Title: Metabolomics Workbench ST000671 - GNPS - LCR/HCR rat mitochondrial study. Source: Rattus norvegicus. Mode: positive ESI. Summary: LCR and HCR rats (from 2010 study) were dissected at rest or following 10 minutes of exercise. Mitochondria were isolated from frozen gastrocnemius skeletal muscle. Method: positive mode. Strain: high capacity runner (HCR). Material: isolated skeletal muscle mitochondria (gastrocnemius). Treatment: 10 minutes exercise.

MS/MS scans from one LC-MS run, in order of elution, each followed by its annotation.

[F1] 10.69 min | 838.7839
184.073,"10"
512.379,"6"
537.481,"28"
551.501,"100" <C35H67O4+>
565.490,"7"
565.517,"61" <C36H69O4+>
579.517,"15"
579.539,"40"
593.545,"6"
653.516,"8"
653.550,"26"
655.625,"7" <C41H83O5+ (loss of C11H21NO)>
761.505,"34"
773.550,"19"
780.524,"6"
791.526,"12"
791.561,"12"
821.575,"18"
-> triacylglycerol; TG 49:0; C52H100O6; [M+NH4]+. Only the total of carbons and double bonds is known.

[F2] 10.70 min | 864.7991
251.236,"1"
549.489,"1" <C35H65O4+>
551.496,"3"
563.503,"9" <C36H67O4+>
565.515,"22" <C36H69O4+>
575.687,"1"
577.516,"16" <C37H69O4+>
579.531,"5" <C37H71O4+>
579.563,"1"
591.531,"24" <C38H71O4+>
593.546,"1" <C38H73O4+>
605.547,"5" <C39H73O4+>
806.565,"1"
806.581,"1"
847.630,"1"
847.754,"1"
864.796,"100" <precursor>
-> Lipid: TG 51:1 (C54H102O6, [M+NH4]+). Only the total of carbons and double bonds is known.

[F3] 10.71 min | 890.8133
339.288,"1"
561.481,"1"
563.496,"1"
575.501,"6" <C37H67O4+>
577.522,"4" <C37H69O4+>
579.530,"1" <C37H71O4+>
589.518,"11" <C38H69O4+>
591.534,"23" <C38H71O4+>
593.549,"13" <C38H73O4+>
603.534,"15" <C39H71O4+>
605.550,"4" <C39H73O4+>
617.546,"9" <C40H73O4+>
619.565,"1"
873.793,"1"
890.814,"100" <precursor>
-> Level 3: TG 53:2 | C56H104O6 | [M+NH4]+.

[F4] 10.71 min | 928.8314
313.276,"1"
315.270,"2" <C22H35O+>
341.307,"1"
579.535,"15" <C37H71O4+>
599.502,"1" <C39H67O4+>
601.505,"1"
601.528,"1"
603.531,"1" <C39H71O4+>
605.547,"4" <C39H73O4+>
607.562,"1" <C39H75O4+>
627.536,"14" <C41H71O4+>
629.549,"4" <C41H73O4+>
631.563,"4" <C41H75O4+>
655.562,"10" <C43H75O4+>
893.807,"1"
911.581,"1"
911.800,"11" <C59H107O6+ (loss of NH3)>
928.830,"100" <precursor>
-> Lipid: TG 56:4 (C59H106O6, [M+NH4]+).

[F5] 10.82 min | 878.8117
551.509,"1"
577.517,"44" <C37H69O4+>
579.533,"46" <C37H71O4+>
605.547,"34" <C39H73O4+>
607.563,"2" <C39H75O4+>
878.815,"100" <precursor>
-> Lipid: TG 52:1 (C55H104O6, [M+NH4]+). Only the total of carbons and double bonds is known.
